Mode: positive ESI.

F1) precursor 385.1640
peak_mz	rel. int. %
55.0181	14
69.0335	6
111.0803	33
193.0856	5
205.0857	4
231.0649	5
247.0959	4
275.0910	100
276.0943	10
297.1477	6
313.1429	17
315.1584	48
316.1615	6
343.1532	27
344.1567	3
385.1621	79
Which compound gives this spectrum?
The ion is C22H25O6+. (p = 0.95). It comes off at 5.3 min.
Annotated peaks: 55.0181 C3H3O+ | 69.0335 C4H5O+ | 111.0803 C7H11O+ | 193.0856 C11H13O3+ | 231.0649 C13H11O4+ | 275.0910 C15H15O5+ | 297.1477 C19H21O3+ (C3H4O3 lost) | 313.1429 C19H21O4+ (C3H4O2 lost) | 315.1584 C19H23O4+ (C3H2O2 lost) | 343.1532 C20H23O5+ (C2H2O lost) | 385.1621 C22H25O6+ (precursor)

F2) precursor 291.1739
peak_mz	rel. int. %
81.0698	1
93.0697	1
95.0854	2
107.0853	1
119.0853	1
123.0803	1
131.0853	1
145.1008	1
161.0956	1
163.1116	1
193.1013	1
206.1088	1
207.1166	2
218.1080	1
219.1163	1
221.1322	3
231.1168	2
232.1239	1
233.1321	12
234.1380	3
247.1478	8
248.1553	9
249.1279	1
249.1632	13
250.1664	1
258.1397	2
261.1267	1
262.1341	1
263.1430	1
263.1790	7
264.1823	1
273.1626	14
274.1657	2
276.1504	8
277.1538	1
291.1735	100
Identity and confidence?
The ion is C21H23O+. (p = 0.94). It comes off at 5.2 min.
Annotated peaks: 81.0698 C6H9+ | 93.0697 C7H9+ | 95.0854 C7H11+ | 107.0853 C8H11+ | 119.0853 C9H11+ | 123.0803 C8H11O+ | 131.0853 C10H11+ | 145.1008 C11H13+ | 161.0956 C11H13O+ | 163.1116 C11H15O+ | 193.1013 C15H13+ (C6H10O lost) | 207.1166 C16H15+ (C5H8O lost) | 219.1163 C17H15+ (C4H8O lost) | 221.1322 C17H17+ (C4H6O lost) | 231.1168 C18H15+ (C3H8O lost) | 233.1321 C18H17+ (C3H6O lost) | 247.1478 C19H19+ (C2H4O lost) | 248.1553 C19H20+• | 249.1279 C18H17O+ (C3H6 lost) | 249.1632 C19H21+ (C2H2O lost) | 258.1397 C20H18+• | 261.1267 C19H17O+ (C2H6 lost) | 263.1430 C19H19O+ (C2H4 lost) | 263.1790 C20H23+ (CO lost) | 273.1626 C21H21+ (H2O lost) | 276.1504 C20H20O+• | 291.1735 C21H23O+ (precursor)

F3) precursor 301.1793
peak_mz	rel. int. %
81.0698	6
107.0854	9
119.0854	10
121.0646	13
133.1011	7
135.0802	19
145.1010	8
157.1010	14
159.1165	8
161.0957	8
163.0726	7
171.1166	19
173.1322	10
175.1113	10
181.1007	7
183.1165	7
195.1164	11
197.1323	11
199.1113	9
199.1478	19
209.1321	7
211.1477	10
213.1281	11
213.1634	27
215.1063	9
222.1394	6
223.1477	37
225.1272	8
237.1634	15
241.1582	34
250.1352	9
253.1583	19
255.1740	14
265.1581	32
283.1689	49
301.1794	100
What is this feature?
The ion is C19H25O3+. (p = 1.00). It comes off at 5.1 min.
Annotated peaks: 81.0698 C6H9+ | 107.0854 C8H11+ | 119.0854 C9H11+ | 121.0646 C8H9O+ | 133.1011 C10H13+ | 135.0802 C9H11O+ | 145.1010 C11H13+ | 157.1010 C12H13+ | 159.1165 C12H15+ | 161.0957 C11H13O+ | 171.1166 C13H15+ | 173.1322 C13H17+ | 175.1113 C12H15O+ | 181.1007 C14H13+ | 183.1165 C14H15+ | 195.1164 C15H15+ | 197.1323 C15H17+ | 199.1113 C14H15O+ | 199.1478 C15H19+ | 209.1321 C16H17+ (C3H8O3 lost) | 211.1477 C16H19+ (C3H6O3 lost) | 213.1634 C16H21+ (C3H4O3 lost) | 215.1063 C14H15O2+ (C5H10O lost) | 222.1394 C17H18+• | 223.1477 C17H19+ (C2H6O3 lost) | 225.1272 C16H17O+ (C3H8O2 lost) | 237.1634 C18H21+ (CH2O2 + H2O lost) | 241.1582 C17H21O+ (C2H4O2 lost) | 250.1352 C18H18O+• | 253.1583 C18H21O+ (CH4O2 lost) | 255.1740 C18H23O+ (CH2O2 lost) | 265.1581 C19H21O+ (2 H2O lost) | 283.1689 C19H23O2+ (H2O lost) | 301.1794 C19H25O3+ (precursor)

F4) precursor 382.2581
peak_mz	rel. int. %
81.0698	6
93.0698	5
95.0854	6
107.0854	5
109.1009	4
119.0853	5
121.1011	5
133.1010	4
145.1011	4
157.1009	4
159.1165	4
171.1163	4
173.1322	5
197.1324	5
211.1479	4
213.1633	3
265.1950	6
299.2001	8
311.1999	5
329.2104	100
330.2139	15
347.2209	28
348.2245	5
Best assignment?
Likely formula C21H32O5 ([M+NH4]+, ion C21H36NO5+). (p = 0.99). It comes off at 5.1 min.
Annotated peaks: 81.0698 C6H9+ | 93.0698 C7H9+ | 95.0854 C7H11+ | 107.0854 C8H11+ | 119.0853 C9H11+ | 121.1011 C9H13+ | 173.1322 C13H17+ | 197.1324 C15H17+ | 265.1950 C20H25+ | 299.2001 C20H27O2+ (CH9NO3 lost) | 311.1999 C21H27O2+ (H9NO3 lost) | 329.2104 C21H29O3+ (2 H2O + NH3 lost) | 347.2209 C21H31O4+ (H2O + NH3 lost)

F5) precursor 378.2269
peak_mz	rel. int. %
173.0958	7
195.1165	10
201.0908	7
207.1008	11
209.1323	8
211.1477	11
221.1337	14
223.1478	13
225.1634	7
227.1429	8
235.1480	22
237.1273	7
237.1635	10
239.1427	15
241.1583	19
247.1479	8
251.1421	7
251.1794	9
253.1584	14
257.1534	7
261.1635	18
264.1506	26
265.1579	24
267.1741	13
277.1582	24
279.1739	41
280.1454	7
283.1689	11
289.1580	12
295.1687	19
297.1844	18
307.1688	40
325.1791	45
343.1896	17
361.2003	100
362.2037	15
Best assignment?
Likely formula C21H28O5 ([M+NH4]+, ion C21H32NO5+). (p = 0.99). It comes off at 5.2 min.
Structure candidates for C21H28O5 [M+NH4]+, most likely first: 0.12 CC12CCC(=O)C=C1C=CC1C2C(O)CC2(C)C1CCC2(O)C(=O)CO | 0.88 none of these
Annotated peaks: 173.0958 C12H13O+ | 195.1165 C15H15+ | 201.0908 C13H13O2+ | 207.1008 C12H15O3+ | 211.1477 C16H19+ | 225.1634 C17H21+ | 227.1429 C16H19O+ | 235.1480 C18H19+ | 237.1635 C18H21+ | 241.1583 C17H21O+ | 247.1479 C19H19+ | 251.1421 C18H19O+ | 251.1794 C19H23+ | 253.1584 C18H21O+ | 257.1534 C17H21O2+ | 261.1635 C20H21+ | 264.1506 C19H20O+• | 265.1579 C19H21O+ | 267.1741 C19H23O+ | 277.1582 C20H21O+ | 279.1739 C20H23O+ (CH9NO4 lost) | 283.1689 C19H23O2+ (C2H9NO3 lost) | 289.1580 C21H21O+ (H11NO4 lost) | 295.1687 C20H23O2+ (CH9NO3 lost) | 297.1844 C20H25O2+ (CH7NO3 lost) | 307.1688 C21H23O2+ (H9NO3 lost) | 325.1791 C21H25O3+ (2 H2O + NH3 lost) | 343.1896 C21H27O4+ (H2O + NH3 lost) | 361.2003 C21H29O5+ (NH3 lost)

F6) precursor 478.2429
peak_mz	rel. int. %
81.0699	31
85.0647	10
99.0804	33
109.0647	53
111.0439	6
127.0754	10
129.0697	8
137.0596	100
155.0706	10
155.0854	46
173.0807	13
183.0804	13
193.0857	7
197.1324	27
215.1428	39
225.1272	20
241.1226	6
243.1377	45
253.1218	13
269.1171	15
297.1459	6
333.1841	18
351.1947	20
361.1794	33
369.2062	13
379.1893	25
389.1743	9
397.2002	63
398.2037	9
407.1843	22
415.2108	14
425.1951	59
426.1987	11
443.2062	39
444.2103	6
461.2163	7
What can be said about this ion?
Likely formula C25H32O8 ([M+NH4]+, ion C25H36NO8+). (p = 0.91). It comes off at 5.0 min.
Annotated peaks: 81.0699 C6H9+ | 85.0647 C5H9O+ | 99.0804 C6H11O+ | 109.0647 C7H9O+ | 111.0439 C6H7O2+ | 127.0754 C7H11O2+ | 129.0697 C10H9+ | 137.0596 C8H9O2+ | 155.0706 C8H11O3+ | 155.0854 C12H11+ | 173.0807 C8H13O4+ | 183.0804 C13H11O+ | 193.0857 C11H13O3+ | 197.1324 C15H17+ | 215.1428 C15H19O+ | 225.1272 C16H17O+ | 241.1226 C16H17O2+ | 243.1377 C16H19O2+ | 253.1218 C17H17O2+ | 269.1171 C17H17O3+ | 333.1841 C23H25O2+ | 351.1947 C23H27O3+ | 361.1794 C24H25O3+ | 369.2062 C23H29O4+ | 379.1893 C24H27O4+ (CH9NO4 lost) | 389.1743 C25H25O4+ (H11NO4 lost) | 397.2002 C24H29O5+ (CH7NO3 lost) | 407.1843 C25H27O5+ (H9NO3 lost) | 415.2108 C24H31O6+ (CH5NO2 lost) | 425.1951 C25H29O6+ (2 H2O + NH3 lost) | 443.2062 C25H31O7+ (H2O + NH3 lost) | 461.2163 C25H33O8+ (NH3 lost)

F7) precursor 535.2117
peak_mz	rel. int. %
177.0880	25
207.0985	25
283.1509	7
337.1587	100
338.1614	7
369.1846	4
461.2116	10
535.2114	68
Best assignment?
No confident match or formula. It comes off at 5.0 min.

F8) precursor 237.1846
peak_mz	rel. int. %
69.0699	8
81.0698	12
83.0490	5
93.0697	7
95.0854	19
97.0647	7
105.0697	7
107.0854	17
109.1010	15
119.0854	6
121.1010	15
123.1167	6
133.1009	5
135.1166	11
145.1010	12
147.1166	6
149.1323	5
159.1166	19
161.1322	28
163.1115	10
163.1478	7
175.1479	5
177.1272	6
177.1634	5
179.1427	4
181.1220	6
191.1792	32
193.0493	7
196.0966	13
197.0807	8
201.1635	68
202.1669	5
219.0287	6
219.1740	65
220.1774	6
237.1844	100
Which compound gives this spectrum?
The ion is C15H25O2+. (p = 1.00). It comes off at 5.2 min.
Annotated peaks: 69.0699 C5H9+ | 81.0698 C6H9+ | 83.0490 C5H7O+ | 93.0697 C7H9+ | 95.0854 C7H11+ | 97.0647 C6H9O+ | 105.0697 C8H9+ | 107.0854 C8H11+ | 109.1010 C8H13+ | 119.0854 C9H11+ | 121.1010 C9H13+ | 123.1167 C9H15+ | 133.1009 C10H13+ | 135.1166 C10H15+ | 147.1166 C11H15+ (C4H10O2 lost) | 149.1323 C11H17+ (C4H8O2 lost) | 159.1166 C12H15+ (C3H10O2 lost) | 161.1322 C12H17+ (C3H8O2 lost) | 163.1115 C11H15O+ (C4H10O lost) | 163.1478 C12H19+ (C3H6O2 lost) | 175.1479 C13H19+ (C2H6O2 lost) | 177.1272 C12H17O+ (C3H8O lost) | 177.1634 C13H21+ (C2H4O2 lost) | 179.1427 C12H19O+ (C3H6O lost) | 181.1220 C11H17O2+ (C4H8 lost) | 191.1792 C14H23+ (CH2O2 lost) | 201.1635 C15H21+ (2 H2O lost) | 219.1740 C15H23O+ (H2O lost) | 237.1844 C15H25O2+ (precursor)

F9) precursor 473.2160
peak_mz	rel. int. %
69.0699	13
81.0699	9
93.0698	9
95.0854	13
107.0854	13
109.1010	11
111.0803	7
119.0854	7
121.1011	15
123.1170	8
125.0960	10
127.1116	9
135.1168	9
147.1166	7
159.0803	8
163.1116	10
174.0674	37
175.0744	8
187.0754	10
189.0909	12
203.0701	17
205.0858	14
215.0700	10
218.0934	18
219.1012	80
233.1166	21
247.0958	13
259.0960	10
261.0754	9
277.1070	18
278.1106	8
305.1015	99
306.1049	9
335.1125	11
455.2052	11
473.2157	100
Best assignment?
The ion is C26H33O8+. (p = 0.95). It comes off at 5.2 min.
Annotated peaks: 69.0699 C5H9+ | 81.0699 C6H9+ | 93.0698 C7H9+ | 95.0854 C7H11+ | 107.0854 C8H11+ | 109.1010 C8H13+ | 111.0803 C7H11O+ | 119.0854 C9H11+ | 121.1011 C9H13+ | 123.1170 C9H15+ | 125.0960 C8H13O+ | 127.1116 C8H15O+ | 135.1168 C10H15+ | 147.1166 C11H15+ | 159.0803 C11H11O+ | 163.1116 C11H15O+ | 174.0674 C11H10O2+• | 175.0744 C11H11O2+ | 187.0754 C12H11O2+ | 189.0909 C12H13O2+ | 203.0701 C12H11O3+ | 205.0858 C12H13O3+ | 215.0700 C13H11O3+ | 218.0934 C13H14O3+• | 219.1012 C13H15O3+ | 233.1166 C14H17O3+ | 247.0958 C14H15O4+ | 259.0960 C15H15O4+ | 261.0754 C14H13O5+ | 277.1070 C15H17O5+ | 305.1015 C16H17O6+ | 335.1125 C17H19O7+ | 455.2052 C26H31O7+ (H2O lost) | 473.2157 C26H33O8+ (precursor)

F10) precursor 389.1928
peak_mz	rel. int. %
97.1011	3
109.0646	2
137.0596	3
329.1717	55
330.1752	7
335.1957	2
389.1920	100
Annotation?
Likely formula C20H30O6 ([M+Na]+, ion C20H30NaO6+). (p = 0.94). It comes off at 5.1 min.
Annotated peaks: 97.1011 C7H13+ | 137.0596 C8H9O2+ | 329.1717 C18H26NaO4+ (C2H4O2 lost) | 389.1920 C20H30NaO6+ (precursor)

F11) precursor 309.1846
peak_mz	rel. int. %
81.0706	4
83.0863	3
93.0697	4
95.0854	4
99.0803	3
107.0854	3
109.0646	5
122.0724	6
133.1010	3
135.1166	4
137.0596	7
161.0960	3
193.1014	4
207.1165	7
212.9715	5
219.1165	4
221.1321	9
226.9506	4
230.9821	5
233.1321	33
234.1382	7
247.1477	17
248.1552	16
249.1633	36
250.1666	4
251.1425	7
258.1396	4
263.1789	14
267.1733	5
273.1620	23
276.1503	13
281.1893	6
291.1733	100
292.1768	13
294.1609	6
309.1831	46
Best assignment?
The ion is C21H25O2+. (p = 1.00). It comes off at 5.2 min.
Annotated peaks: 81.0706 C6H9+ | 95.0854 C7H11+ | 109.0646 C7H9O+ | 135.1166 C10H15+ | 137.0596 C8H9O2+ | 207.1165 C16H15+ | 221.1321 C17H17+ (C4H8O2 lost) | 233.1321 C18H17+ (C3H8O2 lost) | 247.1477 C19H19+ (C2H6O2 lost) | 248.1552 C19H20+• | 249.1633 C19H21+ (C2H4O2 lost) | 251.1425 C18H19O+ (C3H6O lost) | 263.1789 C20H23+ (CH2O2 lost) | 267.1733 C19H23O+ (C2H2O lost) | 276.1503 C20H20O+• | 281.1893 C20H25O+ (CO lost) | 291.1733 C21H23O+ (H2O lost) | 309.1831 C21H25O2+ (precursor)

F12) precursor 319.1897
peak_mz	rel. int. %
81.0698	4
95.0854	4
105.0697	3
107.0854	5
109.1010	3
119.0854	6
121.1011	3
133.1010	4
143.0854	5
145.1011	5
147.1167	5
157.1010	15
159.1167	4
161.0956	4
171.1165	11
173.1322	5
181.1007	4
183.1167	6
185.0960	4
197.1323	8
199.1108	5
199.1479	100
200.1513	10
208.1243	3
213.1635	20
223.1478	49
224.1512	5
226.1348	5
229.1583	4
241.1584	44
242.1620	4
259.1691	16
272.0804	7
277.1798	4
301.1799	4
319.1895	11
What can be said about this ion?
The ion is C19H27O4+. (p = 1.00). It comes off at 5.1 min.
Annotated peaks: 95.0854 C7H11+ | 107.0854 C8H11+ | 119.0854 C9H11+ | 143.0854 C11H11+ | 145.1011 C11H13+ | 147.1167 C11H15+ | 157.1010 C12H13+ | 171.1165 C13H15+ | 173.1322 C13H17+ | 183.1167 C14H15+ | 197.1323 C15H17+ | 199.1108 C14H15O+ | 199.1479 C15H19+ | 213.1635 C16H21+ | 223.1478 C17H19+ (C2H8O4 lost) | 241.1584 C17H21O+ (C2H6O3 lost) | 259.1691 C17H23O2+ (C2H4O2 lost) | 277.1798 C17H25O3+ (C2H2O lost) | 319.1895 C19H27O4+ (precursor)

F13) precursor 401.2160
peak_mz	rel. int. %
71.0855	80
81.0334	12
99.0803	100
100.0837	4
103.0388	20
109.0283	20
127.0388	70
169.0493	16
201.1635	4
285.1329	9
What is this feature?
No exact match. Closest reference: Acyl-sugar G3:18:0(6,7,5), CCC(C)CCC(=O)OC1C(CO)OC(OC(=O)CC(C)C)C(O)C1OC(=O)CCC(C)C ([M+H-H2O]+ 457.2796), shifted by -56.0626 (-C4H8). That gives C20H33O8+. The formula is firmer than the structure. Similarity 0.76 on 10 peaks. It comes off at 5.1 min.
Annotated peaks: 99.0803 C6H11O+ | 109.0283 C6H5O2+ | 127.0388 C6H7O3+ | 169.0493 C8H9O4+ | 285.1329 C14H21O6+

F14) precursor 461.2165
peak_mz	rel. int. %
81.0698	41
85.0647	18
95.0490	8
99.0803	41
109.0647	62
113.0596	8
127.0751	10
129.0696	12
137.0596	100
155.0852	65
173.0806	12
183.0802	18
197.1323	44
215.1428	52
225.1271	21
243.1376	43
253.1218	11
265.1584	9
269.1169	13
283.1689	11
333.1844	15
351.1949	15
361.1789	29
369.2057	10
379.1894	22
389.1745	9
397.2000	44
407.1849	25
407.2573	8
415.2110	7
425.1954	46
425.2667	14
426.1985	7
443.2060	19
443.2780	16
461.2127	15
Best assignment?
The ion is C25H33O8+. (p = 1.00). It comes off at 5.0 min.
Annotated peaks: 81.0698 C6H9+ | 85.0647 C5H9O+ | 95.0490 C6H7O+ | 99.0803 C6H11O+ | 109.0647 C7H9O+ | 113.0596 C6H9O2+ | 127.0751 C7H11O2+ | 129.0696 C10H9+ | 137.0596 C8H9O2+ | 155.0852 C12H11+ | 173.0806 C8H13O4+ | 183.0802 C13H11O+ | 197.1323 C15H17+ | 215.1428 C15H19O+ | 225.1271 C16H17O+ | 243.1376 C16H19O2+ | 253.1218 C17H17O2+ | 265.1584 C19H21O+ | 269.1169 C17H17O3+ | 283.1689 C19H23O2+ | 333.1844 C23H25O2+ | 351.1949 C23H27O3+ | 361.1789 C24H25O3+ | 369.2057 C23H29O4+ (C2H4O4 lost) | 379.1894 C24H27O4+ (CH6O4 lost) | 389.1745 C25H25O4+ (H8O4 lost) | 397.2000 C24H29O5+ (CH2O2 + H2O lost) | 407.1849 C25H27O5+ (3 H2O lost) | 415.2110 C24H31O6+ (CH2O2 lost) | 425.1954 C25H29O6+ (2 H2O lost) | 443.2060 C25H31O7+ (H2O lost) | 461.2127 C25H33O8+ (precursor)

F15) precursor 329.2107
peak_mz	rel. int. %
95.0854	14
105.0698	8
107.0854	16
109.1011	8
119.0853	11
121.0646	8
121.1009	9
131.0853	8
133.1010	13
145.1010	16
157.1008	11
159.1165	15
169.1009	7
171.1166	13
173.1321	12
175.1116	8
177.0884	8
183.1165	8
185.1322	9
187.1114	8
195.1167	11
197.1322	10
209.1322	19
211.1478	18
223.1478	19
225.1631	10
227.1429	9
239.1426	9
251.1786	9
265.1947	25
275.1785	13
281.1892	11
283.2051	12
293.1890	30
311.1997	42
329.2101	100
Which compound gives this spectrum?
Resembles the [M+H-H2O]+ spectrum of 5,9-dimethyltetracyclo[11.2.1.0,.0,]hexadecane-5,14-dicarboxylic acid (CC1(C(=O)O)CCCC2(C)C3CCC4CC3(CCC12)CC4C(=O)O, m/z 317.2111); the precursor differs by +C. Ion formula C21H29O3+. The link is tentative. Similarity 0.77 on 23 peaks. It comes off at 5.1 min.
Annotated peaks: 95.0854 C7H11+ | 107.0854 C8H11+ | 119.0853 C9H11+ | 121.1009 C9H13+ | 131.0853 C10H11+ | 133.1010 C10H13+ | 145.1010 C11H13+ | 157.1008 C12H13+ | 159.1165 C12H15+ | 169.1009 C13H13+ | 171.1166 C13H15+ | 173.1321 C13H17+ | 183.1165 C14H15+ | 185.1322 C14H17+ | 187.1114 C13H15O+ | 195.1167 C15H15+ | 197.1322 C15H17+ | 209.1322 C16H17+ | 211.1478 C16H19+ | 223.1478 C17H19+ | 227.1429 C16H19O+ | 251.1786 C19H23+ (C2H6O3 lost) | 265.1947 C20H25+ (CH2O2 + H2O lost) | 275.1785 C21H23+ (3 H2O lost) | 281.1892 C20H25O+ (CH4O2 lost) | 283.2051 C20H27O+ (CH2O2 lost) | 293.1890 C21H25O+ (2 H2O lost) | 311.1997 C21H27O2+ (H2O lost) | 329.2101 C21H29O3+ (precursor)

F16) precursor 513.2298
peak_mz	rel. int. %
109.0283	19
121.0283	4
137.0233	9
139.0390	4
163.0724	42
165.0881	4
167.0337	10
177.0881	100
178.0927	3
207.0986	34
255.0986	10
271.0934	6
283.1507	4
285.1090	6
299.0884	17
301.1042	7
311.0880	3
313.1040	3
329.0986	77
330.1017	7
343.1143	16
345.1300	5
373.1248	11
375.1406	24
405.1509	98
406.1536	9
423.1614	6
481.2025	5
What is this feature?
No confident match or formula. It comes off at 5.0 min.

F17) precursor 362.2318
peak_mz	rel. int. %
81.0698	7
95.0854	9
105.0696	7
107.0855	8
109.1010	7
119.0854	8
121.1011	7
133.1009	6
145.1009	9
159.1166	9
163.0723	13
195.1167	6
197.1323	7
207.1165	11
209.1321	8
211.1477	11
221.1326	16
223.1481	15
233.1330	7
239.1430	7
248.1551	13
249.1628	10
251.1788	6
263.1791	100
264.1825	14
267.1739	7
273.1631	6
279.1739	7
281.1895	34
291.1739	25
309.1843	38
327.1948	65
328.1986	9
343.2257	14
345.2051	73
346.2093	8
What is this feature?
Likely formula C21H28O4 ([M+NH4]+, ion C21H32NO4+). (p = 0.97). It comes off at 5.1 min.
Annotated peaks: 81.0698 C6H9+ | 95.0854 C7H11+ | 105.0696 C8H9+ | 107.0855 C8H11+ | 109.1010 C8H13+ | 119.0854 C9H11+ | 121.1011 C9H13+ | 133.1009 C10H13+ | 145.1009 C11H13+ | 159.1166 C12H15+ | 195.1167 C15H15+ | 197.1323 C15H17+ | 211.1477 C16H19+ | 233.1330 C18H17+ | 248.1551 C19H20+• | 249.1628 C19H21+ | 251.1788 C19H23+ | 263.1791 C20H23+ (CH9NO4 lost) | 267.1739 C19H23O+ (C2H9NO3 lost) | 273.1631 C21H21+ (H11NO4 lost) | 279.1739 C20H23O+ (CH9NO3 lost) | 281.1895 C20H25O+ (CH7NO3 lost) | 291.1739 C21H23O+ (H9NO3 lost) | 309.1843 C21H25O2+ (2 H2O + NH3 lost) | 327.1948 C21H27O3+ (H2O + NH3 lost) | 345.2051 C21H29O4+ (NH3 lost)

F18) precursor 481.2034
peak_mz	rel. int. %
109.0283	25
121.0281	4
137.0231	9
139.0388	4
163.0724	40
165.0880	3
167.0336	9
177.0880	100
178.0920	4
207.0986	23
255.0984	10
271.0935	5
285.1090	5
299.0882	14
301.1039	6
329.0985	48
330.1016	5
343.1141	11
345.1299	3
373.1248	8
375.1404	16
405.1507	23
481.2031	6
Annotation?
No annotation. It comes off at 5.0 min.

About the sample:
Species: Alternaria
Instrument: Q Exactive
Run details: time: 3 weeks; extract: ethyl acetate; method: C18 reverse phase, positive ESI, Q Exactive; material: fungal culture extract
Project: Chemical and Genetic Fungal Diversity
